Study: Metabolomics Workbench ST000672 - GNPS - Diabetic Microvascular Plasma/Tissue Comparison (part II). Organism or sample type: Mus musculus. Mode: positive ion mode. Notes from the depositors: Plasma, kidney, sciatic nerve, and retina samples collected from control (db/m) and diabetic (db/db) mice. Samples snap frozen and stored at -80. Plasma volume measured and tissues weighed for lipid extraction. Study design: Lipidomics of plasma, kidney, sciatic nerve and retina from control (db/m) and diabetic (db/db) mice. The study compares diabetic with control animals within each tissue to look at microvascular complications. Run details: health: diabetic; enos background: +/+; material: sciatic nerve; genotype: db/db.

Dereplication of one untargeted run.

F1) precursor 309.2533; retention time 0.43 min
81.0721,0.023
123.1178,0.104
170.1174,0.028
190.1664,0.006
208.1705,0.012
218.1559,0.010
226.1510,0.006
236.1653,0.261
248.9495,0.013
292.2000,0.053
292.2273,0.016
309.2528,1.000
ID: C18H33N2O2+; most likely C18H32N2O2 as [M+H]+. No structure assigned.

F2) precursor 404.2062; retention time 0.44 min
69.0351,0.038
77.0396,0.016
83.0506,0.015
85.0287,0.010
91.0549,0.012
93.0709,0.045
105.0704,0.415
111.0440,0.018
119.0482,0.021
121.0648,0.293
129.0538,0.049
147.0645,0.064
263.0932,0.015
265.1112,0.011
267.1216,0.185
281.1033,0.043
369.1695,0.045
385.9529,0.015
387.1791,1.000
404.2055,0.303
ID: Fragment formulas: 387.1791 C22H27O6+, 121.0648 C8H9O+, 105.0704 C8H9+. C22H30NO6+; most likely C22H26O6 as [M+NH4]+. No structure assigned.
Ranked candidates for C22H26O6 [M+NH4]+: Cc1ccc(C2OC3COC(c4ccc(C)cc4)OC3C(C(O)CO)O2)cc1, p=0.47 | Cc1cccc(C2OC3COC(c4cccc(C)c4)OC3C(C(O)CO)O2)c1, p=0.06 | Cc1ccccc1C1OC2COC(c3ccccc3C)OC2C(C(O)CO)O1, p=0.05 | Cc1ccc(C2OCC(C3OC(c4ccc(C)cc4)OC3C(O)CO)O2)cc1, p=0.04 | not listed, p=0.38

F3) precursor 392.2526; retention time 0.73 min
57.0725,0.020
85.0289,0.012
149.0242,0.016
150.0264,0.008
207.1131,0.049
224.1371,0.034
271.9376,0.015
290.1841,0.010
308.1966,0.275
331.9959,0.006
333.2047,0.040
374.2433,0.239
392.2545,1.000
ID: C21H34N3O4+; most likely C21H33N3O4 as [M+H]+. No structure assigned.
Ranked candidates for C21H33N3O4 [M+H]+: CC(C)(C)C(=O)Nc1cc(NC(=O)C(C)(C)C)c(O)c(NC(=O)C(C)(C)C)c1 (in silico), p=0.04 | CC(C)CC(=O)Nc1cc(NC(=O)CC(C)C)c(O)c(NC(=O)CC(C)C)c1 (in silico), p=0.04 | CCCCC(=O)Nc1cc(NC(=O)CCCC)c(O)c(NC(=O)CCCC)c1 (in silico), p=0.03 | not listed, p=0.89

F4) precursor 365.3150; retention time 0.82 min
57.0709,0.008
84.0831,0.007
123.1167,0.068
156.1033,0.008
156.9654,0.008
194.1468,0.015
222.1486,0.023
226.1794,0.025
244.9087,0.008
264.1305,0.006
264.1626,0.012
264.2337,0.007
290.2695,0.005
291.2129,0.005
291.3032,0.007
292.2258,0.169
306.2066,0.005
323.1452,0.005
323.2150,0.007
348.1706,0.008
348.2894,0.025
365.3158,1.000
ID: C22H41N2O2+; most likely C22H40N2O2 as [M+H]+. No structure assigned.
Ranked candidates for C22H40N2O2 [M+H]+: CCC(C)(CC)C1C(=O)N(C2CC(C)(C)NC(C)(C)C2)C(=O)C1C(C)C, p=0.06 | CCCCCCCCCC1CC(=O)N(C2CC(C)(C)NC(C)(C)C2)C1=O (in silico), p=0.04 | not listed, p=0.90

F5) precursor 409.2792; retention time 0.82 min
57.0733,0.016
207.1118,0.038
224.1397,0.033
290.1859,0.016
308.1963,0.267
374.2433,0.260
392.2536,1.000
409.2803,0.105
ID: Tentative composition C21H37N4O4+.

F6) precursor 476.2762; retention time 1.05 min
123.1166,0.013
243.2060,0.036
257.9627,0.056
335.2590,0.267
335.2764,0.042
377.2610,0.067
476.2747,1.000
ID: Fragments are those of a lysophosphatidylethanolamine. Mass fits LPE 18:3, C23H42NO7P, as [M+H]+.

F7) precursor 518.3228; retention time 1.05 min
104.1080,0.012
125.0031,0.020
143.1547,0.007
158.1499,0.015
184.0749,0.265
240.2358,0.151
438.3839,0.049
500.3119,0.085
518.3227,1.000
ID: [M+H]+ of LPC 18:3, C26H48NO7P (rule-based lipid annotation).

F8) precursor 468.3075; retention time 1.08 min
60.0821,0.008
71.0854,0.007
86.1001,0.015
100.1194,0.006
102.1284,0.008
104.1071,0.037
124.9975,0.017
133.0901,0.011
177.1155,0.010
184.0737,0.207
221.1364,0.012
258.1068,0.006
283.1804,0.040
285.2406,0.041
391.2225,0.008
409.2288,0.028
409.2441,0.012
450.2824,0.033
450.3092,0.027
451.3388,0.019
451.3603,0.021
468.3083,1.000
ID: Main product ions: 285.2406 C17H33O3+, 184.0737 C5H15NO4P+, 104.1071 C5H14NO+. LPC 14:0, C22H46NO7P, [M+H]+; lysophosphatidylcholine by its class-specific fragments.

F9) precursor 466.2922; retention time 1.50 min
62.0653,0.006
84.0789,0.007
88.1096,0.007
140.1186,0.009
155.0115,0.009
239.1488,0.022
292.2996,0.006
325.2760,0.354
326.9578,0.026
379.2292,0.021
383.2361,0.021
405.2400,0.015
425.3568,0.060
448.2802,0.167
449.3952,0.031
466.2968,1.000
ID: Fragments: 448.2802 C22H43NO6P+, 405.2400 C20H38O6P+, 383.2361 C21H36O4P+. [M+H]+ of LPE 17:1, C22H44NO7P (rule-based lipid annotation).

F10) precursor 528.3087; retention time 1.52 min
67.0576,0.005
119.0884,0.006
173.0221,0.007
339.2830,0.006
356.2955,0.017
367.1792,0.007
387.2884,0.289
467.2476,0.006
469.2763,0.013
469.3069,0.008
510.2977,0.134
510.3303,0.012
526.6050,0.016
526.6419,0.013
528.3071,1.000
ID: Lipid: LPE 22:5 (C27H46NO7P, [M+H]+).

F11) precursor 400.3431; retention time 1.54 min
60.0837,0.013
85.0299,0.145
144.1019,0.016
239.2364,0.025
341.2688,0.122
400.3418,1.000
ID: C23H46NO4, seen as [M]+: CAR 16:0.

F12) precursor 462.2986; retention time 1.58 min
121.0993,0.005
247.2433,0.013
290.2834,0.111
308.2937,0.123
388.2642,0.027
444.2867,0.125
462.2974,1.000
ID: Assigned ions: 444.2867 C30H38NO2+, 388.2642 C27H34NO+, 247.2433 C18H31+. Level 4: C30H39NO3 | [M+H]+.

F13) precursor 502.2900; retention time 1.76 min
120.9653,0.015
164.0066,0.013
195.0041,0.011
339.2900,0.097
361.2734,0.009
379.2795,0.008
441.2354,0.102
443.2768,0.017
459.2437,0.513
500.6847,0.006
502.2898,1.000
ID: C23H46NO7P, seen as [M+Na]+: LPE 18:1.

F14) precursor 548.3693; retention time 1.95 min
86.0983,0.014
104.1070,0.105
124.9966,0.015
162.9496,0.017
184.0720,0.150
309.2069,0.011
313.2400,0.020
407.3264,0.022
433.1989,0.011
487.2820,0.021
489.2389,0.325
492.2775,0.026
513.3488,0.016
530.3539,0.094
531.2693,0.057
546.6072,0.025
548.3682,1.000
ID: Level 3: LPC 20:2 | C28H54NO7P | [M+H]+.

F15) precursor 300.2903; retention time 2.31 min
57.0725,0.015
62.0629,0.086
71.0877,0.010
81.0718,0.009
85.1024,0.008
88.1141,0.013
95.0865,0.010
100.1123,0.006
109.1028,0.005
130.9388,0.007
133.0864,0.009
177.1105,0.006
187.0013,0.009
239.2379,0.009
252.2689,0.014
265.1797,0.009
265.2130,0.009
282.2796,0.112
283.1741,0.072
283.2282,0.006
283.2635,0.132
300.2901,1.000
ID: C18H38NO2+; most likely C18H37NO2 as [M+H]+. No structure assigned.
Ranked candidates for C18H37NO2 [M+H]+: Palmitoylethanolamide, CCCCCCCCCCCCCCCC(=O)NCCO, p=0.30 | 2-aminoethyl hexadecanoate, CCCCCCCCCCCCCCCC(=O)OCCN, p=0.05 | not listed, p=0.65

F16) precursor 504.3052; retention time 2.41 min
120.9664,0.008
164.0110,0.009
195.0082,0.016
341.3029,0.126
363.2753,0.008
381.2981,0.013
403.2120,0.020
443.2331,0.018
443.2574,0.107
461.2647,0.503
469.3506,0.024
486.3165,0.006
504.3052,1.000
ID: Lipid LPE 18:0 (C23H48NO7P, [M+Na]+), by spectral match.

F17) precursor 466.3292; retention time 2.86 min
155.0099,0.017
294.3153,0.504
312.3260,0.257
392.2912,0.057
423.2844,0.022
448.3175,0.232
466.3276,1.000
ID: Peaks explained: 448.3175 C23H47NO5P+, 392.2912 C20H43NO4P+, 312.3260 C20H42NO+, 294.3153 C20H40N+. Ion formula C23H49NO6P+; adduct and structure open.

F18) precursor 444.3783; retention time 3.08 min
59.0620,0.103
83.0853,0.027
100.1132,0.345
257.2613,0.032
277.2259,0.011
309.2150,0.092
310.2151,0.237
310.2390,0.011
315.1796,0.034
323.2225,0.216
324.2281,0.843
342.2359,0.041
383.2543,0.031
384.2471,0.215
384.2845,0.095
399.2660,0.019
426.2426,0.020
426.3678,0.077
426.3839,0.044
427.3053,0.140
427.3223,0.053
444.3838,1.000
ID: No confident match or formula.

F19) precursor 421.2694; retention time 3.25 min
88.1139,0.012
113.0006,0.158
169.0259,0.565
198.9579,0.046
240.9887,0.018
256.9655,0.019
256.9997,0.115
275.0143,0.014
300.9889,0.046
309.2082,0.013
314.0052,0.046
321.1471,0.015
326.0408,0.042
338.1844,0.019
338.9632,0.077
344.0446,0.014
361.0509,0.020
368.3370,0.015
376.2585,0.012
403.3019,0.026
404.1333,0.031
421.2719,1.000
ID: Unknown.

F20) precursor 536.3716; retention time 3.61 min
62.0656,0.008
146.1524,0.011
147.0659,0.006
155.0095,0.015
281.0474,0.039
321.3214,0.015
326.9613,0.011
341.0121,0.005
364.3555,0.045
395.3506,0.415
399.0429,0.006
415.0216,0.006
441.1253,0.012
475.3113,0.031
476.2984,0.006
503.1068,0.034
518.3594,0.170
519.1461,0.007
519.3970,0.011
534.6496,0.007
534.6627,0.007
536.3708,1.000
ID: lysophosphatidylethanolamine; LPE 22:1; C27H54NO7P; [M+H]+.

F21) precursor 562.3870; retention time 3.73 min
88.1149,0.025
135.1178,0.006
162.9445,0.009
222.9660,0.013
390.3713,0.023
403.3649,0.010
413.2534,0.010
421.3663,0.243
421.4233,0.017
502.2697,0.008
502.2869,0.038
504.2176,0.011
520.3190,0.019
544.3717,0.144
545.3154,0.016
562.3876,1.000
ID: Main product ions: 421.3663 C27H49O3+, 390.3713 C26H48NO+. Lipid: LPE 24:2 (C29H56NO7P, [M+H]+).

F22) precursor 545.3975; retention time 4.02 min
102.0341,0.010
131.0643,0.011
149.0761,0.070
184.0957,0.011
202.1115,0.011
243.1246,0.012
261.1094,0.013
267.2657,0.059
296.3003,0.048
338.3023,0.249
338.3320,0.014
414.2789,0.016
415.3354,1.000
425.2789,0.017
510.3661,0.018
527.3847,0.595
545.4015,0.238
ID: Fragments: 527.3847 C29H55N2O4S+, 415.3354 C23H47N2O2S+. C29H57N2O5S+; most likely C29H56N2O5S as [M+H]+. No structure assigned.
Ranked candidates for C29H56N2O5S [M+H]+: CCCCCCCCCCCCCCCCCC(=O)SCCNC(=O)CCNC(=O)C(O)C(C)(C)CO (in silico), p=0.17 | not listed, p=0.83

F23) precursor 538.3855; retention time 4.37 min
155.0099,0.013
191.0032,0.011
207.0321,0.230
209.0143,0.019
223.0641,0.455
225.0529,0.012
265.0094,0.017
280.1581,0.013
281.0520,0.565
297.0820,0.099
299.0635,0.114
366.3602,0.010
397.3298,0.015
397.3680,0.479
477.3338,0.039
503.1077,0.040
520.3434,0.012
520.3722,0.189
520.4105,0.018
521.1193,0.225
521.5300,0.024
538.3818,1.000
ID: Lipid: LPE 22:0 (C27H56NO7P, [M+H]+). The spectrum gives chain length, not branching or attachment site.

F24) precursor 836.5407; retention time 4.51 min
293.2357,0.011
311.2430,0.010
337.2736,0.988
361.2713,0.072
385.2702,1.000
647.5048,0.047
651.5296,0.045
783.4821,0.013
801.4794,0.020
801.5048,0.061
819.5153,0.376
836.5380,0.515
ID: Peaks explained: 819.5153 C46H76O10P+, 801.5048 C46H74O9P+, 385.2702 C18H42O6P+, 361.2713 C23H37O3+, 337.2736 C21H37O3+. C46H79NO10P+; most likely C46H75O10P as [M+NH4]+. No structure assigned.

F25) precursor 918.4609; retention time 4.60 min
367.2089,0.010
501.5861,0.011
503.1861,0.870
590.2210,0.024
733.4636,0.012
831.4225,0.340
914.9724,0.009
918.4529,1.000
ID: No annotation.
